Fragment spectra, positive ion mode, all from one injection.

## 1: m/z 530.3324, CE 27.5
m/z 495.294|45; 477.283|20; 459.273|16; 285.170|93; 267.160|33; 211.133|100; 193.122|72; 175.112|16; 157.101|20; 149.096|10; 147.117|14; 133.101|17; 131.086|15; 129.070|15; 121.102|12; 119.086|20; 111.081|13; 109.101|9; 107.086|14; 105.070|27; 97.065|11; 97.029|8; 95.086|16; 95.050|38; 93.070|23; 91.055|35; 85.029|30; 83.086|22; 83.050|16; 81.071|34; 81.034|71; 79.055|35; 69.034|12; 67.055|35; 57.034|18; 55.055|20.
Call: Ion C27H48NO9+, likely [M+NH4]+ of C27H44O9; structure open.
Peak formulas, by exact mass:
- 285.170 C15H25O5+
- 267.160 C15H23O4+
- 211.133 C12H19O3+
- 193.122 C12H17O2+
- 175.112 C12H15O+
- 157.101 C12H13+
- 149.096 C10H13O+
- 147.117 C11H15+
- 133.101 C10H13+
- 131.086 C10H11+
- 129.070 C10H9+
- 121.102 C9H13+
- 119.086 C9H11+
- 111.081 C7H11O+
- 109.101 C8H13+
- 107.086 C8H11+
- 105.070 C8H9+
- 97.065 C6H9O+
- 97.029 C5H5O2+
- 95.086 C7H11+
- 95.050 C6H7O+
- 93.070 C7H9+
- 91.055 C7H7+
- 85.029 C4H5O2+
- 83.086 C6H11+
- 83.050 C5H7O+
- 81.071 C6H9+
- 81.034 C5H5O+
- 79.055 C6H7+
- 69.034 C4H5O+
- 67.055 C5H7+
- 57.034 C3H5O+
- 55.055 C4H7+

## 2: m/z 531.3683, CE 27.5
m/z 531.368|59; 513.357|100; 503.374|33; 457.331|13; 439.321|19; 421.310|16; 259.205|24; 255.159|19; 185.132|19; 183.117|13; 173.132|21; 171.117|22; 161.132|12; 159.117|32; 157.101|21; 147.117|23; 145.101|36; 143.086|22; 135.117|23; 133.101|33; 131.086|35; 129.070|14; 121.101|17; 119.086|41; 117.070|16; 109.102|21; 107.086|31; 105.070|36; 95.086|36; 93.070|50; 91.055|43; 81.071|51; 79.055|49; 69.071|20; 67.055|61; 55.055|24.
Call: Ion formula C32H51O6+; adduct and structure open.
Peak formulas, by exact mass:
- 531.368 precursor
- 513.357 C32H49O5+
- 503.374 C31H51O5+
- 457.331 C29H45O4+
- 439.321 C29H43O3+
- 421.310 C29H41O2+
- 259.205 C18H27O+
- 255.159 C14H23O4+
- 185.132 C14H17+
- 183.117 C14H15+
- 173.132 C13H17+
- 171.117 C13H15+
- 161.132 C12H17+
- 159.117 C12H15+
- 157.101 C12H13+
- 147.117 C11H15+
- 145.101 C11H13+
- 143.086 C11H11+
- 135.117 C10H15+
- 133.101 C10H13+
- 131.086 C10H11+
- 129.070 C10H9+
- 121.101 C9H13+
- 119.086 C9H11+
- 117.070 C9H9+
- 109.102 C8H13+
- 107.086 C8H11+
- 105.070 C8H9+
- 95.086 C7H11+
- 93.070 C7H9+
- 91.055 C7H7+
- 81.071 C6H9+
- 79.055 C6H7+
- 69.071 C5H9+
- 67.055 C5H7+
- 55.055 C4H7+

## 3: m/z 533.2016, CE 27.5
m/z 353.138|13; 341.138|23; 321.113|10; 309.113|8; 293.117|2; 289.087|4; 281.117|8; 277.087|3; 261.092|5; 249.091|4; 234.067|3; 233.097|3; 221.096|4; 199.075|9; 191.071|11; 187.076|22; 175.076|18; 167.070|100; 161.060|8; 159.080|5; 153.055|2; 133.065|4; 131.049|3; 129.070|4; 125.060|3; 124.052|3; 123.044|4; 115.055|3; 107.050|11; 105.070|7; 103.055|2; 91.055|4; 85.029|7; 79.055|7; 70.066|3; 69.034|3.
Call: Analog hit: Dehydrodiconiferyl alcohol 4-O-beta-D-glucopyranoside | COc1cc(C2Oc3c(OC)cc(C=CCO)cc3C2CO)ccc1OC1OC(CO)C(O)C(O)C1O | [M+H-H2O]+ | delta +30.0106 | +CH2O. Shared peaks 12, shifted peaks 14. Ion formula C27H33O11+. Treat the relationship as a lead only. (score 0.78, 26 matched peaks).
Peak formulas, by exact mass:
- 353.138 C21H21O5+
- 341.138 C20H21O5+
- 321.113 C20H17O4+
- 309.113 C19H17O4+
- 293.117 C19H17O3+
- 289.087 C19H13O3+
- 281.117 C18H17O3+
- 277.087 C18H13O3+
- 261.092 C18H13O2+
- 249.091 C17H13O2+
- 233.097 C17H13O+
- 221.096 C16H13O+
- 199.075 C13H11O2+
- 191.071 C11H11O3+
- 187.076 C12H11O2+
- 175.076 C11H11O2+
- 167.070 C9H11O3+
- 161.060 C10H9O2+
- 159.080 C11H11O+
- 133.065 C9H9O+
- 129.070 C10H9+
- 105.070 C8H9+
- 85.029 C4H5O2+

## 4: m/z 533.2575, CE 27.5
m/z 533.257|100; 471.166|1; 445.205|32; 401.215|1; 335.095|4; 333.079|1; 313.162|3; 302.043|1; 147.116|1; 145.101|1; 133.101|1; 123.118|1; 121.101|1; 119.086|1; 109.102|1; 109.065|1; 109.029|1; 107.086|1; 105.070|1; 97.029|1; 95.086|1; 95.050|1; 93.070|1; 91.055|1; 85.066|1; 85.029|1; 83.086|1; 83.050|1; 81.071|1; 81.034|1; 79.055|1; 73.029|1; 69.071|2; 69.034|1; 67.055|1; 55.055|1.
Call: Ion C23H42NaO12+, likely [M+Na]+ of C23H42O12; structure open.
Peak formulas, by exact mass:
- 533.257 precursor
- 445.205 C19H34NaO10+
- 335.095 C11H20NaO10+
- 313.162 C14H26NaO6+
- 105.070 C8H9+
- 93.070 C7H9+
- 81.071 C6H9+
- 69.071 C5H9+

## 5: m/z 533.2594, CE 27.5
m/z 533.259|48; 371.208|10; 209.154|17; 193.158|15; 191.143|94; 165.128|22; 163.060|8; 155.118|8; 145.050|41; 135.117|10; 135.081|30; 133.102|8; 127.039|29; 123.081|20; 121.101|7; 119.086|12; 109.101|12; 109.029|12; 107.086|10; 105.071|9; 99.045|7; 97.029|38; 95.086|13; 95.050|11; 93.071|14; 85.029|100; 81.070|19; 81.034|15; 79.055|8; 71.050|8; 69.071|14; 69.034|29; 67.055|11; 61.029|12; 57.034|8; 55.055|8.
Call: Ion formula C25H41O12+; adduct and structure open.
Peak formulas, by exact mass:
- 533.259 precursor
- 371.208 C19H31O7+
- 209.154 C13H21O2+
- 193.158 C13H21O+
- 191.143 C13H19O+
- 165.128 C11H17O+
- 163.060 C6H11O5+
- 145.050 C6H9O4+
- 135.117 C10H15+
- 135.081 C9H11O+
- 133.102 C10H13+
- 127.039 C6H7O3+
- 123.081 C8H11O+
- 121.101 C9H13+
- 119.086 C9H11+
- 109.101 C8H13+
- 109.029 C6H5O2+
- 107.086 C8H11+
- 105.071 C8H9+
- 99.045 C5H7O2+
- 97.029 C5H5O2+
- 95.086 C7H11+
- 95.050 C6H7O+
- 93.071 C7H9+
- 85.029 C4H5O2+
- 81.070 C6H9+
- 81.034 C5H5O+
- 79.055 C6H7+
- 71.050 C4H7O+
- 69.071 C5H9+
- 69.034 C4H5O+
- 67.055 C5H7+
- 61.029 C2H5O2+
- 57.034 C3H5O+
- 55.055 C4H7+

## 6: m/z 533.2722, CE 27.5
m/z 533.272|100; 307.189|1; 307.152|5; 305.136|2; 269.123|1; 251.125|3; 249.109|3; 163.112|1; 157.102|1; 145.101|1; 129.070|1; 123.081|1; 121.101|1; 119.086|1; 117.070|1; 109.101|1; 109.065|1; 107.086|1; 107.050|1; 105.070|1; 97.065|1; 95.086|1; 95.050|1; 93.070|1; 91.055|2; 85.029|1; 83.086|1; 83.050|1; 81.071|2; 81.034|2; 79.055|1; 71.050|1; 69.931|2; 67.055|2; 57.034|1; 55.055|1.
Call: Ion C27H42NaO9+, likely [M+Na]+ of C27H42O9; structure open.
Peak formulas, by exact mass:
- 533.272 precursor
- 307.189 C16H28NaO4+
- 307.152 C15H24NaO5+
- 305.136 C15H22NaO5+
- 269.123 C10H21O8+
- 251.125 C12H20NaO4+
- 249.109 C12H18NaO4+
- 163.112 C11H15O+
- 157.102 C12H13+
- 145.101 C11H13+
- 129.070 C10H9+
- 123.081 C8H11O+
- 121.101 C9H13+
- 119.086 C9H11+
- 117.070 C9H9+
- 109.101 C8H13+
- 109.065 C7H9O+
- 107.086 C8H11+
- 107.050 C7H7O+
- 105.070 C8H9+
- 97.065 C6H9O+
- 95.086 C7H11+
- 95.050 C6H7O+
- 93.070 C7H9+
- 91.055 C7H7+
- 85.029 C4H5O2+
- 83.086 C6H11+
- 83.050 C5H7O+
- 81.071 C6H9+
- 81.034 C5H5O+
- 79.055 C6H7+
- 71.050 C4H7O+
- 67.055 C5H7+
- 57.034 C3H5O+
- 55.055 C4H7+

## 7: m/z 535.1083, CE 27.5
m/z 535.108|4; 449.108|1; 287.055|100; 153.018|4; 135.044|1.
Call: Ion formula C24H23O14+; adduct and structure open. Class: Flavonoids.
Peak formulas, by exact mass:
- 535.108 precursor
- 287.055 C15H11O6+
- 153.018 C7H5O4+

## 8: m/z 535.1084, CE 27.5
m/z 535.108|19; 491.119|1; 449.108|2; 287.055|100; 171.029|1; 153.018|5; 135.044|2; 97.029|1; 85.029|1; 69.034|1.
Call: Ion formula C24H23O14+; adduct and structure open.
Peak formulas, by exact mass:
- 535.108 precursor
- 287.055 C15H11O6+
- 153.018 C7H5O4+

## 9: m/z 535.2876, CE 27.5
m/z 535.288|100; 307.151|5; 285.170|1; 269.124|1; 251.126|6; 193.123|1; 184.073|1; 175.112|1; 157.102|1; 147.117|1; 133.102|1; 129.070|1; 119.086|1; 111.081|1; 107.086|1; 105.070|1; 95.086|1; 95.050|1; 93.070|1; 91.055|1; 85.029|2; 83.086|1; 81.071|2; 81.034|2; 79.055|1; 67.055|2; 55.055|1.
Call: Ion C27H44NaO9+, likely [M+Na]+ of C27H44O9; structure open.
Peak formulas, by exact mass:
- 535.288 precursor
- 307.151 C15H24NaO5+
- 285.170 C15H25O5+
- 269.124 C10H21O8+
- 251.126 C12H20NaO4+
- 193.123 C12H17O2+
- 175.112 C12H15O+
- 157.102 C12H13+
- 147.117 C11H15+
- 133.102 C10H13+
- 129.070 C10H9+
- 119.086 C9H11+
- 111.081 C7H11O+
- 107.086 C8H11+
- 105.070 C8H9+
- 95.086 C7H11+
- 95.050 C6H7O+
- 93.070 C7H9+
- 91.055 C7H7+
- 85.029 C4H5O2+
- 83.086 C6H11+
- 81.071 C6H9+
- 81.034 C5H5O+
- 79.055 C6H7+
- 67.055 C5H7+
- 55.055 C4H7+

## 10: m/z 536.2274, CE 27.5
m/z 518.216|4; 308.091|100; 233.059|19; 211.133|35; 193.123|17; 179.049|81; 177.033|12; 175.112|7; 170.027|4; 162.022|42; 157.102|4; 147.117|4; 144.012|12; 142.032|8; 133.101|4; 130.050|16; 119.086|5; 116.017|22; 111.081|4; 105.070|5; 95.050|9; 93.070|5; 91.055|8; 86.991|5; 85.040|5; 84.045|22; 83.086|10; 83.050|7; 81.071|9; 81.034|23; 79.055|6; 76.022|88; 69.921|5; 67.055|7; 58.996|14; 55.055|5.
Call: Ion C22H38N3O10S+, likely [M+H]+ of C22H37N3O10S; structure open. Class: Carboxylic acids and derivatives.
Peak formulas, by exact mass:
- 308.091 C10H18N3O6S+
- 211.133 C12H19O3+
- 193.123 C12H17O2+
- 177.033 C5H9N2O3S+
- 175.112 C12H15O+
- 170.027 C7H8NO2S+
- 162.022 C5H8NO3S+
- 157.102 C12H13+
- 144.012 C5H6NO2S+
- 142.032 C6H8NOS+
- 130.050 C5H8NO3+
- 119.086 C9H11+
- 116.017 C4H6NOS+
- 111.081 C7H11O+
- 105.070 C8H9+
- 95.050 C6H7O+
- 93.070 C7H9+
- 91.055 C7H7+
- 86.991 C3H3OS+
- 85.040 C3H5N2O+
- 84.045 C4H6NO+
- 83.086 C6H11+
- 83.050 C5H7O+
- 81.071 C6H9+
- 81.034 C5H5O+
- 79.055 C6H7+
- 76.022 C2H6NS+
- 67.055 C5H7+
- 58.996 C2H3S+
- 55.055 C4H7+

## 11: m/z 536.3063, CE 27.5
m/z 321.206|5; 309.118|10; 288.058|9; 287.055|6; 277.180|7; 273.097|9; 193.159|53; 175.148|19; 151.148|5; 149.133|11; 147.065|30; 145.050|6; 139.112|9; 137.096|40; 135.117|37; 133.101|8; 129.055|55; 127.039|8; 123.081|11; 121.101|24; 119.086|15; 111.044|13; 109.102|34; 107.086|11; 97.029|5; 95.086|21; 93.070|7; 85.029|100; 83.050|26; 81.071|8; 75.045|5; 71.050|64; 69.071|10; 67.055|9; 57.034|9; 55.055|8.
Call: Ion C25H46NO11+, likely [M+NH4]+ of C25H42O11; structure open.
Peak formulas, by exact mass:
- 309.118 C12H21O9+
- 287.055 C15H11O6+
- 277.180 C17H25O3+
- 273.097 C12H17O7+
- 193.159 C13H21O+
- 175.148 C13H19+
- 151.148 C11H19+
- 149.133 C11H17+
- 147.065 C6H11O4+
- 145.050 C6H9O4+
- 139.112 C9H15O+
- 137.096 C9H13O+
- 135.117 C10H15+
- 133.101 C10H13+
- 129.055 C6H9O3+
- 127.039 C6H7O3+
- 123.081 C8H11O+
- 121.101 C9H13+
- 119.086 C9H11+
- 111.044 C6H7O2+
- 109.102 C8H13+
- 107.086 C8H11+
- 97.029 C5H5O2+
- 95.086 C7H11+
- 93.070 C7H9+
- 85.029 C4H5O2+
- 83.050 C5H7O+
- 81.071 C6H9+
- 75.045 C3H7O2+
- 71.050 C4H7O+
- 69.071 C5H9+
- 67.055 C5H7+
- 57.034 C3H5O+
- 55.055 C4H7+

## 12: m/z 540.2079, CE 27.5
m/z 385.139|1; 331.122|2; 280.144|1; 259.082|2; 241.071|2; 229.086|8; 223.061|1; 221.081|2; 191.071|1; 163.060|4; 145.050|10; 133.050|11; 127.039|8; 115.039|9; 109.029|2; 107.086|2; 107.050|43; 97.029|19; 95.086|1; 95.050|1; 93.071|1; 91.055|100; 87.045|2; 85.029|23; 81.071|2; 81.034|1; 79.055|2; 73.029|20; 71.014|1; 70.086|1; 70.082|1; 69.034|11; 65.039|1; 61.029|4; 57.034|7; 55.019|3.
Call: Ion C25H34NO12+, likely [M+NH4]+ of C25H30O12; structure open.
Peak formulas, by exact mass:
- 229.086 C14H13O3+
- 145.050 C6H9O4+
- 133.050 C5H9O4+
- 127.039 C6H7O3+
- 115.039 C5H7O3+
- 107.050 C7H7O+
- 97.029 C5H5O2+
- 91.055 C7H7+
- 85.029 C4H5O2+
- 73.029 C3H5O2+
- 69.034 C4H5O+
- 61.029 C2H5O2+
- 57.034 C3H5O+

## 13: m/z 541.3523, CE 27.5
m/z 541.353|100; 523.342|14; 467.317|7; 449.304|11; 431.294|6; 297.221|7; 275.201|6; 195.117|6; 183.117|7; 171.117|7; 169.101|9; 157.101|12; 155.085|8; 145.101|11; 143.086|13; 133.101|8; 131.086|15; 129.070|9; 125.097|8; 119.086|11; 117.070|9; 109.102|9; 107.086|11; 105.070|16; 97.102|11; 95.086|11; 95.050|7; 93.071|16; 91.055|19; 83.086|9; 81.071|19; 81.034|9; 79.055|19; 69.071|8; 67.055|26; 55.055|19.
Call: Ion formula C33H49O6+; adduct and structure open.
Peak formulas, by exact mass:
- 541.353 precursor
- 523.342 C33H47O5+
- 467.317 C30H43O4+
- 297.221 C21H29O+
- 275.201 C18H27O2+
- 195.117 C15H15+
- 183.117 C14H15+
- 171.117 C13H15+
- 169.101 C13H13+
- 157.101 C12H13+
- 155.085 C12H11+
- 145.101 C11H13+
- 143.086 C11H11+
- 133.101 C10H13+
- 131.086 C10H11+
- 129.070 C10H9+
- 125.097 C8H13O+
- 119.086 C9H11+
- 117.070 C9H9+
- 109.102 C8H13+
- 107.086 C8H11+
- 105.070 C8H9+
- 97.102 C7H13+
- 95.086 C7H11+
- 95.050 C6H7O+
- 93.071 C7H9+
- 91.055 C7H7+
- 83.086 C6H11+
- 81.071 C6H9+
- 81.034 C5H5O+
- 79.055 C6H7+
- 69.071 C5H9+
- 67.055 C5H7+
- 55.055 C4H7+

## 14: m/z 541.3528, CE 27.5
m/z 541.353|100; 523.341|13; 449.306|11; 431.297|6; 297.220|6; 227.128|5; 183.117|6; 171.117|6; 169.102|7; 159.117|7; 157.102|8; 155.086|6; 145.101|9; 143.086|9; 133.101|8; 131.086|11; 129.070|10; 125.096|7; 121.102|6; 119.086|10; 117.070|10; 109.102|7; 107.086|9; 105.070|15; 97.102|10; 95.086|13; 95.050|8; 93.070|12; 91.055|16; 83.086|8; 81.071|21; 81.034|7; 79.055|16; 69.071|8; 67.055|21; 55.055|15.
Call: Ion formula C33H49O6+; adduct and structure open.
Peak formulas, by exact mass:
- 541.353 precursor
- 523.341 C33H47O5+
- 449.306 C30H41O3+
- 431.297 C30H39O2+
- 227.128 C12H19O4+
- 183.117 C14H15+
- 171.117 C13H15+
- 169.102 C13H13+
- 159.117 C12H15+
- 157.102 C12H13+
- 155.086 C12H11+
- 145.101 C11H13+
- 143.086 C11H11+
- 133.101 C10H13+
- 131.086 C10H11+
- 129.070 C10H9+
- 125.096 C8H13O+
- 121.102 C9H13+
- 119.086 C9H11+
- 117.070 C9H9+
- 109.102 C8H13+
- 107.086 C8H11+
- 105.070 C8H9+
- 97.102 C7H13+
- 95.086 C7H11+
- 95.050 C6H7O+
- 93.070 C7H9+
- 91.055 C7H7+
- 83.086 C6H11+
- 81.071 C6H9+
- 81.034 C5H5O+
- 79.055 C6H7+
- 69.071 C5H9+
- 67.055 C5H7+
- 55.055 C4H7+

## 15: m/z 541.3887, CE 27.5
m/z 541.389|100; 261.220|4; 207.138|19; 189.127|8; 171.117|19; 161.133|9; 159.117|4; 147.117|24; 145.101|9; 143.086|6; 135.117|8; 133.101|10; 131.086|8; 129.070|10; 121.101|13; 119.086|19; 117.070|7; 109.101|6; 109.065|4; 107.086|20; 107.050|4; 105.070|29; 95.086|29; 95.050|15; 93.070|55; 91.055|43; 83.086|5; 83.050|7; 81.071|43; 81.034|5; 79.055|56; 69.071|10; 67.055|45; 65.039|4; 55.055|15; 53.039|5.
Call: Ion formula C34H53O5+; adduct and structure open.
Peak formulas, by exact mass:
- 541.389 precursor
- 207.138 C13H19O2+
- 189.127 C13H17O+
- 171.117 C13H15+
- 161.133 C12H17+
- 159.117 C12H15+
- 147.117 C11H15+
- 145.101 C11H13+
- 143.086 C11H11+
- 135.117 C10H15+
- 133.101 C10H13+
- 131.086 C10H11+
- 129.070 C10H9+
- 121.101 C9H13+
- 119.086 C9H11+
- 117.070 C9H9+
- 109.101 C8H13+
- 109.065 C7H9O+
- 107.086 C8H11+
- 107.050 C7H7O+
- 105.070 C8H9+
- 95.086 C7H11+
- 95.050 C6H7O+
- 93.070 C7H9+
- 91.055 C7H7+
- 83.086 C6H11+
- 83.050 C5H7O+
- 81.071 C6H9+
- 81.034 C5H5O+
- 79.055 C6H7+
- 69.071 C5H9+
- 67.055 C5H7+
- 65.039 C5H5+
- 55.055 C4H7+
- 53.039 C4H5+

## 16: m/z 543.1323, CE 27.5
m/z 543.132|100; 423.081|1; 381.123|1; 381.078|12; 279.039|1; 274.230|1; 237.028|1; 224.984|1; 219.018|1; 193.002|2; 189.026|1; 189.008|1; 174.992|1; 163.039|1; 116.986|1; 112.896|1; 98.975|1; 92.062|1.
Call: Unassigned.

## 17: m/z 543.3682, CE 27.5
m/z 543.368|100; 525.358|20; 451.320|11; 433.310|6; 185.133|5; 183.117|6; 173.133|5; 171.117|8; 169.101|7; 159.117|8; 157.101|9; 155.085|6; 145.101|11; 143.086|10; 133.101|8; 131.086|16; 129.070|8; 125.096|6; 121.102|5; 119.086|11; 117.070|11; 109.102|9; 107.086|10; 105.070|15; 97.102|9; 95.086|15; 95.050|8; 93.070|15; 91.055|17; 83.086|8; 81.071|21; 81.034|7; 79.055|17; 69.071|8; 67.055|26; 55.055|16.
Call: Ion formula C33H51O6+; adduct and structure open.
Peak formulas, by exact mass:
- 543.368 precursor
- 525.358 C33H49O5+
- 451.320 C30H43O3+
- 433.310 C30H41O2+
- 185.133 C14H17+
- 183.117 C14H15+
- 173.133 C13H17+
- 171.117 C13H15+
- 169.101 C13H13+
- 159.117 C12H15+
- 157.101 C12H13+
- 155.085 C12H11+
- 145.101 C11H13+
- 143.086 C11H11+
- 133.101 C10H13+
- 131.086 C10H11+
- 129.070 C10H9+
- 125.096 C8H13O+
- 121.102 C9H13+
- 119.086 C9H11+
- 117.070 C9H9+
- 109.102 C8H13+
- 107.086 C8H11+
- 105.070 C8H9+
- 97.102 C7H13+
- 95.086 C7H11+
- 95.050 C6H7O+
- 93.070 C7H9+
- 91.055 C7H7+
- 83.086 C6H11+
- 81.071 C6H9+
- 81.034 C5H5O+
- 79.055 C6H7+
- 69.071 C5H9+
- 67.055 C5H7+
- 55.055 C4H7+

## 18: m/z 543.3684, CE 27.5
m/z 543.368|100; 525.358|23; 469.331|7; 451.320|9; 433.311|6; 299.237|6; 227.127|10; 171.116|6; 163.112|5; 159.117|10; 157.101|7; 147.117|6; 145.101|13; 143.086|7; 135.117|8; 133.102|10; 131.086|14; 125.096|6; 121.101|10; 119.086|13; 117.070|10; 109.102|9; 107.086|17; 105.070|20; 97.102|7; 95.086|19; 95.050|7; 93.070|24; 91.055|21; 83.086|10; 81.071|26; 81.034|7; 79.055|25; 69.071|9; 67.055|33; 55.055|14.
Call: Ion formula C33H51O6+; adduct and structure open.
Peak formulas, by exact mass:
- 543.368 precursor
- 525.358 C33H49O5+
- 469.331 C30H45O4+
- 451.320 C30H43O3+
- 433.311 C30H41O2+
- 299.237 C21H31O+
- 227.127 C12H19O4+
- 171.116 C13H15+
- 163.112 C11H15O+
- 159.117 C12H15+
- 157.101 C12H13+
- 147.117 C11H15+
- 145.101 C11H13+
- 143.086 C11H11+
- 135.117 C10H15+
- 133.102 C10H13+
- 131.086 C10H11+
- 125.096 C8H13O+
- 121.101 C9H13+
- 119.086 C9H11+
- 117.070 C9H9+
- 109.102 C8H13+
- 107.086 C8H11+
- 105.070 C8H9+
- 97.102 C7H13+
- 95.086 C7H11+
- 95.050 C6H7O+
- 93.070 C7H9+
- 91.055 C7H7+
- 83.086 C6H11+
- 81.071 C6H9+
- 81.034 C5H5O+
- 79.055 C6H7+
- 69.071 C5H9+
- 67.055 C5H7+
- 55.055 C4H7+

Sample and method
Study organism: Causonis japonica
MS platform: Q Exactive
Study: Reference metabolome of Causonis japonica, several tissues, redundant spectra removed
